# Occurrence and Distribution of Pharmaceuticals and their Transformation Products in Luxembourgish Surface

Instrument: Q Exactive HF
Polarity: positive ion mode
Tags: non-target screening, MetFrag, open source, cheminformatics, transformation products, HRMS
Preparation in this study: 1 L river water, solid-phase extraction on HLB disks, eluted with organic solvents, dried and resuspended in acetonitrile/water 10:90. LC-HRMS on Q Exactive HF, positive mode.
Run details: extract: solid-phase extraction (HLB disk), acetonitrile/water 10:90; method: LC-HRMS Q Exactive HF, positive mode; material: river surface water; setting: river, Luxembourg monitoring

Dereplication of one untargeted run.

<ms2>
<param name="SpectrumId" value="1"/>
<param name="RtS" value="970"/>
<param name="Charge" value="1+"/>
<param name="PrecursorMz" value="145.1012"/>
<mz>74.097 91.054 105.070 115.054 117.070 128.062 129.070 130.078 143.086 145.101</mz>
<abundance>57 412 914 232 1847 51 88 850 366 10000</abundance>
<annotation>"" "C7H7+ loss of C4H6" "C8H9+ loss of C3H4" "C9H7+ loss of C2H6" "C9H9+ loss of C2H4" "" "C10H9+ loss of CH4" "C10H10+•" "" "precursor"</annotation>
</ms2>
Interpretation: Ion formula C11H13+; adduct and structure open.

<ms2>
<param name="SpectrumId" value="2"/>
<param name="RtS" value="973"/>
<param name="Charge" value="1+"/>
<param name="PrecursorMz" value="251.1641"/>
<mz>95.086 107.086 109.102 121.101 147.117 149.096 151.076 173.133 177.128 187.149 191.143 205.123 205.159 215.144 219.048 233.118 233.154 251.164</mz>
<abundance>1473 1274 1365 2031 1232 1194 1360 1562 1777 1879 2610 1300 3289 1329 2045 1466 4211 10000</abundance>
<annotation>"C7H11+" "C8H11+" "C8H13+" "C9H13+" "C11H15+" "C10H13O+" "C9H11O2+" "C13H17+ loss of C2H6O3" "C12H17O+ loss of C3H6O2" "C14H19+ loss of CH2O2 + H2O" "C13H19O+ loss of C2H4O2" "C13H17O2+ loss of C2H6O" "C14H21O+ loss of CH2O2" "C15H19O+ loss of 2 H2O" "" "" "C15H21O2+ loss of H2O" "precursor"</annotation>
</ms2>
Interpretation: Likely formula C15H22O3 ([M+H]+, ion C15H23O3+).

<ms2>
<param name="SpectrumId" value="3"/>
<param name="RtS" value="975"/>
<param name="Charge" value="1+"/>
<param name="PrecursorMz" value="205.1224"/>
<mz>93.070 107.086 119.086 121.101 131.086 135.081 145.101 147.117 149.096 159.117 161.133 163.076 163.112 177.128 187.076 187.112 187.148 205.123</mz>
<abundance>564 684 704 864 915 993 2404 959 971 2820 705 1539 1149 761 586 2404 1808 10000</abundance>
<annotation>"C7H9+" "C8H11+ loss of C5H6O2" "C9H11+ loss of C4H6O2" "C9H13+ loss of C4H4O2" "C10H11+ loss of C3H6O2" "C9H11O+ loss of C4H6O" "C11H13+ loss of C2H4O2" "C11H15+ loss of C2H2O2" "C10H13O+ loss of C3H4O" "C12H15+ loss of CH2O2" "C12H17+ loss of CO2" "C10H11O2+ loss of C3H6" "C11H15O+ loss of C2H2O" "C12H17O+ loss of CO" "" "C13H15O+ loss of H2O" "" "precursor"</annotation>
</ms2>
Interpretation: Ion formula C13H17O2+; adduct and structure open.

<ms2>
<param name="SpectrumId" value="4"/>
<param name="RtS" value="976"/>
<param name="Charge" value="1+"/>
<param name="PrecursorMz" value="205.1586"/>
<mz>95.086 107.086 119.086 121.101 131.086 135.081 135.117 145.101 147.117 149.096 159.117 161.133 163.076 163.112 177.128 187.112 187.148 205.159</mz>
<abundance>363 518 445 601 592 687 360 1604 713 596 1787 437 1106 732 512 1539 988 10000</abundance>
<annotation>"C7H11+" "C8H11+ loss of C6H10O" "C9H11+ loss of C5H10O" "C9H13+ loss of C5H8O" "C10H11+ loss of C4H10O" "C9H11O+ loss of C5H10" "C10H15+ loss of C4H6O" "C11H13+ loss of C3H8O" "C11H15+ loss of C3H6O" "C10H13O+ loss of C4H8" "C12H15+ loss of C2H6O" "C12H17+ loss of C2H4O" "" "C11H15O+ loss of C3H6" "C12H17O+ loss of C2H4" "" "C14H19+ loss of H2O" "precursor"</annotation>
</ms2>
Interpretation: Ion formula C14H21O+; adduct and structure open.

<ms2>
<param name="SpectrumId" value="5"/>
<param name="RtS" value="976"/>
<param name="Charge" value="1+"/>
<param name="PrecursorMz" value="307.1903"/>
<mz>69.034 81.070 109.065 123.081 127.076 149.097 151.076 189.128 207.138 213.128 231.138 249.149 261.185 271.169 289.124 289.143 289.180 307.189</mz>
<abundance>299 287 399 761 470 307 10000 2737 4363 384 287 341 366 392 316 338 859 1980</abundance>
<annotation>"" "" "" "C8H11O+" "C7H11O2+" "" "C9H11O2+" "C13H17O+" "C13H19O2+" "" "" "" "" "" "" "" "C18H25O3+ loss of H2O" "precursor"</annotation>
</ms2>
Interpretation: Ion formula C18H27O4+; adduct and structure open.

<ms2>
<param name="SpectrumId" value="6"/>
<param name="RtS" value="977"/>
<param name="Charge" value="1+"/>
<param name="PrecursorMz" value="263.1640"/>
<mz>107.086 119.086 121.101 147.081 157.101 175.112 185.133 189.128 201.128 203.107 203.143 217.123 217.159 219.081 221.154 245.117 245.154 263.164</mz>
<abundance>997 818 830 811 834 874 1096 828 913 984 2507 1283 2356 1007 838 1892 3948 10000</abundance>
<annotation>"C8H11+" "C9H11+" "C9H13+" "C10H11O+" "C12H13+" "C12H15O+ loss of C4H8O2" "C14H17+ loss of C2H6O3" "C13H17O+ loss of C3H6O2" "C14H17O+ loss of C2H6O2" "C13H15O2+ loss of C3H8O" "C14H19O+ loss of C2H4O2" "C14H17O2+ loss of C2H6O" "C15H21O+ loss of CH2O2" "" "C14H21O2+ loss of C2H2O" "" "C16H21O2+ loss of H2O" "precursor"</annotation>
</ms2>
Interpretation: Ion formula C16H23O3+; adduct and structure open.

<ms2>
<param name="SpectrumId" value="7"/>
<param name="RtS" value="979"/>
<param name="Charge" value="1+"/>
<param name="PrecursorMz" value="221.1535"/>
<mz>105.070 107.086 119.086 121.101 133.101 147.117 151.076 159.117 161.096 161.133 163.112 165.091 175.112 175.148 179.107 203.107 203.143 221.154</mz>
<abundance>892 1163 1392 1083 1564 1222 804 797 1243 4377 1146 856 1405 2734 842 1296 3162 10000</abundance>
<annotation>"C8H9+" "C8H11+" "C9H11+" "C9H13+" "C10H13+ loss of C4H8O2" "C11H15+ loss of C3H6O2" "C9H11O2+ loss of C5H10" "C12H15+ loss of C2H6O2" "C11H13O+ loss of C3H8O" "C12H17+ loss of C2H4O2" "C11H15O+ loss of C3H6O" "C10H13O2+ loss of C4H8" "C12H15O+ loss of C2H6O" "C13H19+ loss of CH2O2" "C11H15O2+ loss of C3H6" "" "C14H19O+ loss of H2O" "precursor"</annotation>
</ms2>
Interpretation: Ion formula C14H21O2+; adduct and structure open.

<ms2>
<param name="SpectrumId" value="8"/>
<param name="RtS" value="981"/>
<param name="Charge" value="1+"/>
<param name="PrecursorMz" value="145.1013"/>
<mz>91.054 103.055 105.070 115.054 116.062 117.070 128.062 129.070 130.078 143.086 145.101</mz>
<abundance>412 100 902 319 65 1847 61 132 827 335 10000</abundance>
<annotation>"C7H7+ loss of C4H6" "C8H7+ loss of C3H6" "C8H9+ loss of C3H4" "C9H7+ loss of C2H6" "" "C9H9+ loss of C2H4" "" "C10H9+ loss of CH4" "C10H10+•" "" "precursor"</annotation>
</ms2>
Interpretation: Ion formula C11H13+; adduct and structure open.

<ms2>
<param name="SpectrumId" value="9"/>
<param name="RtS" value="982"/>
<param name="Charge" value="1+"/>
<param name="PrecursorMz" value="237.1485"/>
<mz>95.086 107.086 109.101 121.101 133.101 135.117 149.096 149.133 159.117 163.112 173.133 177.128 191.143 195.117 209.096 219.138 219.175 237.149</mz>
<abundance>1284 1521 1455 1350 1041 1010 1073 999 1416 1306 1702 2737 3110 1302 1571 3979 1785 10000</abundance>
<annotation>"C7H11+" "C8H11+" "C8H13+" "C9H13+" "C10H13+" "C10H15+" "C10H13O+ loss of C4H8O2" "C11H17+ loss of C3H4O3" "C12H15+ loss of C2H6O3" "C11H15O+ loss of C3H6O2" "C13H17+ loss of CH2O2 + H2O" "C12H17O+ loss of C2H4O2" "C13H19O+ loss of CH2O2" "" "" "C14H19O2+ loss of H2O" "" "precursor"</annotation>
</ms2>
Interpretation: Likely formula C14H20O3 ([M+H]+, ion C14H21O3+).

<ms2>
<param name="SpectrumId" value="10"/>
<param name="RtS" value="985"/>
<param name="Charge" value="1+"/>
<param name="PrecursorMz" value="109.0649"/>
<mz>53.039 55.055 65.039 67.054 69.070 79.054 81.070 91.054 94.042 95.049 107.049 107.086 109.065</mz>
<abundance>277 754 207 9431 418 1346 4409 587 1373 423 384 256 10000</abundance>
<annotation>"" "C4H7+ loss of C3H2O" "" "C5H7+ loss of C2H2O" "" "C6H7+ loss of CH2O" "C6H9+ loss of CO" "C7H7+ loss of H2O" "C6H6O+•" "C6H7O+ loss of CH2" "" "" "precursor"</annotation>
</ms2>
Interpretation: Ion formula C7H9O+; adduct and structure open.

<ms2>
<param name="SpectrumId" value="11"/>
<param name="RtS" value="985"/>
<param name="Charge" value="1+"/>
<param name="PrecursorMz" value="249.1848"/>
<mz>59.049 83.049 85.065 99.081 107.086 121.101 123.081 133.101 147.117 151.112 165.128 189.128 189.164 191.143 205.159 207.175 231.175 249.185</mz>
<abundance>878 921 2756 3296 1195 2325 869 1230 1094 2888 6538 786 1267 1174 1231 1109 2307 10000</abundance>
<annotation>"C3H7O+" "C5H7O+" "C5H9O+" "C6H11O+" "C8H11+" "C9H13+" "C8H11O+" "C10H13+" "C11H15+" "C10H15O+ loss of C6H10O" "C11H17O+ loss of C5H8O" "C13H17O+ loss of C3H8O" "C14H21+ loss of C2H4O2" "C13H19O+ loss of C3H6O" "C14H21O+ loss of C2H4O" "C14H23O+ loss of C2H2O" "C16H23O+ loss of H2O" "precursor"</annotation>
</ms2>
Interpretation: Ion formula C16H25O2+; adduct and structure open.

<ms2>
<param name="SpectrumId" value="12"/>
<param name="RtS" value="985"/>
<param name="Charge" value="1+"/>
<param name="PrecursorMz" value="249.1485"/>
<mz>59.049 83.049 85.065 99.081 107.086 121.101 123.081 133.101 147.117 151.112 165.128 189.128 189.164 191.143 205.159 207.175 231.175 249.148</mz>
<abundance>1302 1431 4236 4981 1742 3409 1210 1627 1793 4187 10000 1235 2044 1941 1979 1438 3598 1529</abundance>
<annotation>"C3H7O+" "C5H7O+" "C5H9O+" "C6H11O+" "C8H11+" "C9H13+" "C8H11O+" "C10H13+" "C11H15+" "C10H15O+ loss of C5H6O2" "C11H17O+ loss of C4H4O2" "C13H17O+ loss of C2H4O2" "" "C13H19O+ loss of C2H2O2" "C14H21O+ loss of CO2" "" "" "precursor"</annotation>
</ms2>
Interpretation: Ion formula C15H21O3+; adduct and structure open.

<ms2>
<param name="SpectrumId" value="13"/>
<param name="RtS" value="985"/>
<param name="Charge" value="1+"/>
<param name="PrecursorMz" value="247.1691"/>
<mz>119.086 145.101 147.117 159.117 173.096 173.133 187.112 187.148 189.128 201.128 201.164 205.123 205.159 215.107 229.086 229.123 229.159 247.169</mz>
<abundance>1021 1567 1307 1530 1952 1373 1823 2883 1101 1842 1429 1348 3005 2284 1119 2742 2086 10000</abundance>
<annotation>"C9H11+" "C11H13+" "C11H15+" "C12H15+ loss of C4H8O2" "C12H13O+ loss of C4H10O" "C13H17+ loss of C3H6O2" "C13H15O+ loss of C3H8O" "C14H19+ loss of C2H4O2" "C13H17O+ loss of C3H6O" "C14H17O+ loss of C2H6O" "C15H21+ loss of CH2O2" "C13H17O2+ loss of C3H6" "C14H21O+ loss of C2H2O" "" "" "" "C16H21O+ loss of H2O" "precursor"</annotation>
</ms2>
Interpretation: Ion formula C16H23O2+; adduct and structure open.

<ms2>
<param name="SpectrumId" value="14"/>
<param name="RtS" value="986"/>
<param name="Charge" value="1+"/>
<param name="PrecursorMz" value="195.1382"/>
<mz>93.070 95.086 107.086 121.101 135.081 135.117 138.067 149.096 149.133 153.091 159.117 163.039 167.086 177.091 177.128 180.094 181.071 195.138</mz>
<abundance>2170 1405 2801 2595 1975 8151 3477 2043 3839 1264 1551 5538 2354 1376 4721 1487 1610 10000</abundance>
<annotation>"C7H9+" "C7H11+" "C8H11+ loss of C4H8O2" "C9H13+ loss of C3H6O2" "C9H11O+ loss of C3H8O" "C10H15+ loss of C2H4O2" "" "C10H13O+ loss of C2H6O" "C11H17+ loss of CH2O2" "C9H13O2+ loss of C3H6" "C12H15+ loss of 2 H2O" "" "" "" "C12H17O+ loss of H2O" "" "" "precursor"</annotation>
</ms2>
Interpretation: Ion formula C12H19O2+; adduct and structure open.

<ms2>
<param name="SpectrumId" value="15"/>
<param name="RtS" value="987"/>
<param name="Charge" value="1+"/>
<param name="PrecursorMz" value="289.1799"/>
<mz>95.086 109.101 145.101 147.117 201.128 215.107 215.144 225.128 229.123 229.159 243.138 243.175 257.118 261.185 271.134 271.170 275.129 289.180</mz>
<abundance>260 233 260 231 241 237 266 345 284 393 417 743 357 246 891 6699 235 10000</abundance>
<annotation>"" "" "" "" "" "" "" "C16H17O+ loss of C2H8O2" "C15H17O2+ loss of C3H8O" "C16H21O+ loss of C2H4O2" "C16H19O2+ loss of C2H6O" "C17H23O+ loss of CH2O2" "" "" "" "C18H23O2+ loss of H2O" "" "precursor"</annotation>
</ms2>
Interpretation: Ion formula C18H25O3+; adduct and structure open.

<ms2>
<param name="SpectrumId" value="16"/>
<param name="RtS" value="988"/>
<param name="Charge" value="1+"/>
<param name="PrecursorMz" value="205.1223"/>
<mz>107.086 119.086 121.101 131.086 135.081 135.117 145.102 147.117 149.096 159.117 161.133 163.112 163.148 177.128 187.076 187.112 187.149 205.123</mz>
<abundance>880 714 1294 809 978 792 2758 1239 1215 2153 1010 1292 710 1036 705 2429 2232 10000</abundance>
<annotation>"C8H11+ loss of C5H6O2" "C9H11+ loss of C4H6O2" "C9H13+ loss of C4H4O2" "C10H11+ loss of C3H6O2" "C9H11O+ loss of C4H6O" "C10H15+ loss of C3H2O2" "C11H13+ loss of C2H4O2" "C11H15+ loss of C2H2O2" "C10H13O+ loss of C3H4O" "C12H15+ loss of CH2O2" "C12H17+ loss of CO2" "C11H15O+ loss of C2H2O" "" "C12H17O+ loss of CO" "" "C13H15O+ loss of H2O" "" "precursor"</annotation>
</ms2>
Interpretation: Ion formula C13H17O2+; adduct and structure open.

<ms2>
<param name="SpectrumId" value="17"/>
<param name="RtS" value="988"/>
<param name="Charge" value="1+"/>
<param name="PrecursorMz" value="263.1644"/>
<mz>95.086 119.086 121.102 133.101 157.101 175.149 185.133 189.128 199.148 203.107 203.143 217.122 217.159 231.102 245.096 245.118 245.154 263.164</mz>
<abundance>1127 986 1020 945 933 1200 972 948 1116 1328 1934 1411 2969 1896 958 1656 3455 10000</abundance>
<annotation>"C7H11+" "C9H11+" "C9H13+" "C10H13+" "C12H13+" "C13H19+ loss of C3H4O3" "C14H17+ loss of C2H6O3" "C13H17O+ loss of C3H6O2" "C15H19+ loss of CH2O2 + H2O" "C13H15O2+ loss of C3H8O" "C14H19O+ loss of C2H4O2" "C14H17O2+ loss of C2H6O" "C15H21O+ loss of CH2O2" "" "" "" "C16H21O2+ loss of H2O" "precursor"</annotation>
</ms2>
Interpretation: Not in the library, but it fragments like parthenolide (C=C1C(=O)OC2C1CCC(C)=CCCC1(C)OC21) offset by +14.0157 = +CH2. So [M+H]+ of C16H22O3. The scaffold is a hypothesis.

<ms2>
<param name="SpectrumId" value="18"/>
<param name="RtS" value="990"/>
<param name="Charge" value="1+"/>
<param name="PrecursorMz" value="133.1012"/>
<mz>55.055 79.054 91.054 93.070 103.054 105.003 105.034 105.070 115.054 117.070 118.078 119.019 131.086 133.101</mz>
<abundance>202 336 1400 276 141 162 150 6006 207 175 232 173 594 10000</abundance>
<annotation>"" "C6H7+ loss of C4H6" "C7H7+ loss of C3H6" "C7H9+ loss of C3H4" "" "" "" "C8H9+ loss of C2H4" "" "" "" "" "" "precursor"</annotation>
</ms2>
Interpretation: Ion formula C10H13+; adduct and structure open.

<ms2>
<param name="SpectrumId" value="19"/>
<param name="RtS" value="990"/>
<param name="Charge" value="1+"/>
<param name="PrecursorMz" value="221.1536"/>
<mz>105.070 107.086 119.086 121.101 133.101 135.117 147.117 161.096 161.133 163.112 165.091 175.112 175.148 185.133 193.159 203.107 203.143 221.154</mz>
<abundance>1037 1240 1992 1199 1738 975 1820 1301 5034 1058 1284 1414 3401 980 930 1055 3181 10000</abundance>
<annotation>"C8H9+" "C8H11+" "C9H11+" "C9H13+" "C10H13+ loss of C4H8O2" "C10H15+ loss of C4H6O2" "C11H15+ loss of C3H6O2" "C11H13O+ loss of C3H8O" "C12H17+ loss of C2H4O2" "C11H15O+ loss of C3H6O" "C10H13O2+ loss of C4H8" "C12H15O+ loss of C2H6O" "C13H19+ loss of CH2O2" "C14H17+ loss of 2 H2O" "C13H21O+ loss of CO" "" "C14H19O+ loss of H2O" "precursor"</annotation>
</ms2>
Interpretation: Ion formula C14H21O2+; adduct and structure open.

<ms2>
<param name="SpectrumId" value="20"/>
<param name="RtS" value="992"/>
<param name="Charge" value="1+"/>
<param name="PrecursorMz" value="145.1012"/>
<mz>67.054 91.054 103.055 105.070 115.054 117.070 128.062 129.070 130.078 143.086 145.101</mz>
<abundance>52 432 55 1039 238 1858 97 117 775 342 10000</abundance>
<annotation>"" "C7H7+ loss of C4H6" "" "C8H9+ loss of C3H4" "C9H7+ loss of C2H6" "C9H9+ loss of C2H4" "" "C10H9+ loss of CH4" "C10H10+•" "" "precursor"</annotation>
</ms2>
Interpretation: Ion formula C11H13+; adduct and structure open.

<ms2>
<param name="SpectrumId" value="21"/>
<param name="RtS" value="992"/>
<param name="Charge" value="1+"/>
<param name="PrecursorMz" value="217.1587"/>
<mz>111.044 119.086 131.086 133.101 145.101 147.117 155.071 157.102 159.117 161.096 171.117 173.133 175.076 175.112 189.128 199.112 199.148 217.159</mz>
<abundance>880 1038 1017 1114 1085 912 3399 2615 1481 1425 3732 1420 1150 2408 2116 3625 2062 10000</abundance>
<annotation>"" "C9H11+ loss of C6H10O" "C10H11+ loss of C5H10O" "C10H13+ loss of C5H8O" "C11H13+ loss of C4H8O" "C11H15+ loss of C4H6O" "" "C12H13+ loss of C3H8O" "C12H15+ loss of C3H6O" "C11H13O+ loss of C4H8" "C13H15+ loss of C2H6O" "C13H17+ loss of C2H4O" "" "C12H15O+ loss of C3H6" "C13H17O+ loss of C2H4" "" "C15H19+ loss of H2O" "precursor"</annotation>
</ms2>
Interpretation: Ion formula C15H21O+; adduct and structure open.

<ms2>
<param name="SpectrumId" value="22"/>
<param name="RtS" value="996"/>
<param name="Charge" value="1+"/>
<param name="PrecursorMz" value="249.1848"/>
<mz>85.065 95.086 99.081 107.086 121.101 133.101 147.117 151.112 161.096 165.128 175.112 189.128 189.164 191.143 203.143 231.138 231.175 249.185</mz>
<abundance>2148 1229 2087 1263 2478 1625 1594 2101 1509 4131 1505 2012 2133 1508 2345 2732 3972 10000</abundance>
<annotation>"C5H9O+" "C7H11+" "C6H11O+" "C8H11+" "C9H13+" "C10H13+" "C11H15+" "C10H15O+ loss of C6H10O" "C11H13O+ loss of C5H12O" "C11H17O+ loss of C5H8O" "C12H15O+ loss of C4H10O" "C13H17O+ loss of C3H8O" "C14H21+ loss of C2H4O2" "C13H19O+ loss of C3H6O" "C14H19O+ loss of C2H6O" "" "C16H23O+ loss of H2O" "precursor"</annotation>
</ms2>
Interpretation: Ion formula C16H25O2+; adduct and structure open.

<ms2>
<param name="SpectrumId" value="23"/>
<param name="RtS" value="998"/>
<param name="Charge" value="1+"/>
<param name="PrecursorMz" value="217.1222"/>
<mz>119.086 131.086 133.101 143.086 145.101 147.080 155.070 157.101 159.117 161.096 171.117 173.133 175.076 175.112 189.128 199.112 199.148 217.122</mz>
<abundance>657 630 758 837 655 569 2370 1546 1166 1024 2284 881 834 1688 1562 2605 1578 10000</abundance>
<annotation>"C9H11+ loss of C5H6O2" "C10H11+ loss of C4H6O2" "C10H13+ loss of C4H4O2" "C11H11+ loss of C3H6O2" "C11H13+ loss of C3H4O2" "C10H11O+ loss of C4H6O" "" "C12H13+ loss of C2H4O2" "C12H15+ loss of C2H2O2" "C11H13O+ loss of C3H4O" "C13H15+ loss of CH2O2" "C13H17+ loss of CO2" "C11H11O2+ loss of C3H6" "C12H15O+ loss of C2H2O" "C13H17O+ loss of CO" "C14H15O+ loss of H2O" "" "precursor"</annotation>
</ms2>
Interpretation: Ion formula C14H17O2+; adduct and structure open.

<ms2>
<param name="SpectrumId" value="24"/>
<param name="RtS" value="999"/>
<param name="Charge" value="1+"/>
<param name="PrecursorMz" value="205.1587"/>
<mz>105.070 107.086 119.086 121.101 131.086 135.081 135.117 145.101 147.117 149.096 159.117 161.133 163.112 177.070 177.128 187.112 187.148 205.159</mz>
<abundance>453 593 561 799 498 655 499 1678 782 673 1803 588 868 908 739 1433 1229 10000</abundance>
<annotation>"C8H9+" "C8H11+ loss of C6H10O" "C9H11+ loss of C5H10O" "C9H13+ loss of C5H8O" "C10H11+ loss of C4H10O" "C9H11O+ loss of C5H10" "C10H15+ loss of C4H6O" "C11H13+ loss of C3H8O" "C11H15+ loss of C3H6O" "C10H13O+ loss of C4H8" "C12H15+ loss of C2H6O" "C12H17+ loss of C2H4O" "C11H15O+ loss of C3H6" "" "C12H17O+ loss of C2H4" "" "C14H19+ loss of H2O" "precursor"</annotation>
</ms2>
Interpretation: Ion formula C14H21O+; adduct and structure open.

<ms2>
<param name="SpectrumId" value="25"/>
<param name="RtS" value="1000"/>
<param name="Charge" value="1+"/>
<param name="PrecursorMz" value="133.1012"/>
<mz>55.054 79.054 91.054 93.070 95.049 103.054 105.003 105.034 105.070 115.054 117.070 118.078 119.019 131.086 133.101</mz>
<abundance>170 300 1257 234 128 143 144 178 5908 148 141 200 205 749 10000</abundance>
<annotation>"" "C6H7+ loss of C4H6" "C7H7+ loss of C3H6" "" "" "" "" "" "C8H9+ loss of C2H4" "" "" "" "" "" "precursor"</annotation>
</ms2>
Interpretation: Ion formula C10H13+; adduct and structure open.

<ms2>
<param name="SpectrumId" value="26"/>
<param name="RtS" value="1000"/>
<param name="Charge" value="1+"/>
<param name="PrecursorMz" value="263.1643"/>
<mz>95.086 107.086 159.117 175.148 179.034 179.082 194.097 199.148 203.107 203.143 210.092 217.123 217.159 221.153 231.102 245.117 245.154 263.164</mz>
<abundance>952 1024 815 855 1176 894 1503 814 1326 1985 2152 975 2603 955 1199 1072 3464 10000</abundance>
<annotation>"C7H11+" "C8H11+" "C12H15+" "C13H19+ loss of C3H4O3" "" "" "" "C15H19+ loss of CH2O2 + H2O" "C13H15O2+ loss of C3H8O" "C14H19O+ loss of C2H4O2" "" "C14H17O2+ loss of C2H6O" "C15H21O+ loss of CH2O2" "C14H21O2+ loss of C2H2O" "" "" "C16H21O2+ loss of H2O" "precursor"</annotation>
</ms2>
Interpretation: Ion formula C16H23O3+; adduct and structure open.

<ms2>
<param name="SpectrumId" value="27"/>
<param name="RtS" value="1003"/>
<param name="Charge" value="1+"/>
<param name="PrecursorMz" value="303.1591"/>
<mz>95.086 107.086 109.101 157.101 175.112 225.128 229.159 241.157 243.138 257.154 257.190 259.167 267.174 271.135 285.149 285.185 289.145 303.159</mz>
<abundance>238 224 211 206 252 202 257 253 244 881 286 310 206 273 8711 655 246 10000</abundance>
<annotation>"" "" "" "" "" "" "" "" "" "C17H21O2+ loss of CH2O2" "" "" "" "" "C18H21O3+ loss of H2O" "" "" "precursor"</annotation>
</ms2>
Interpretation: Ion formula C18H23O4+; adduct and structure open.

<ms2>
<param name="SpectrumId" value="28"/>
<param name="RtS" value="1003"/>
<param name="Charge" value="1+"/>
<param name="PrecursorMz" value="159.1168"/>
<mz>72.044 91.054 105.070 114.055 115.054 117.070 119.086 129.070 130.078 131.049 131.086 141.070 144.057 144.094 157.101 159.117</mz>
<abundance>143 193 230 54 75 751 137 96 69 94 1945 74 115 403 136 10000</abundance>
<annotation>"" "C7H7+ loss of C5H8" "C8H9+ loss of C4H6" "" "" "C9H9+ loss of C3H6" "C9H11+ loss of C3H4" "C10H9+ loss of C2H6" "" "" "C10H11+ loss of C2H4" "" "" "C11H12+•" "" "precursor"</annotation>
</ms2>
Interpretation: Ion formula C12H15+; adduct and structure open.

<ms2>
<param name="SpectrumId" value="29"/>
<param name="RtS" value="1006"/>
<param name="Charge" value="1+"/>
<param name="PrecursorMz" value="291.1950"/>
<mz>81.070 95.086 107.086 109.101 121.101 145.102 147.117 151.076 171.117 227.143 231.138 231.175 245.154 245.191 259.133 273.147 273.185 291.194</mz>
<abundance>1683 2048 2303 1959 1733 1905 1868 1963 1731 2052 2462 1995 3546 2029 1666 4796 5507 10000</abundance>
<annotation>"C6H9+" "C7H11+" "C8H11+" "C8H13+" "C9H13+" "C11H13+" "C11H15+" "C9H11O2+" "C13H15+" "C16H19O+ loss of C2H8O2" "C15H19O2+ loss of C3H8O" "C16H23O+ loss of C2H4O2" "C16H21O2+ loss of C2H6O" "C17H25O+ loss of CH2O2" "" "" "C18H25O2+ loss of H2O" "precursor"</annotation>
</ms2>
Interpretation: Ion formula C18H27O3+; adduct and structure open.
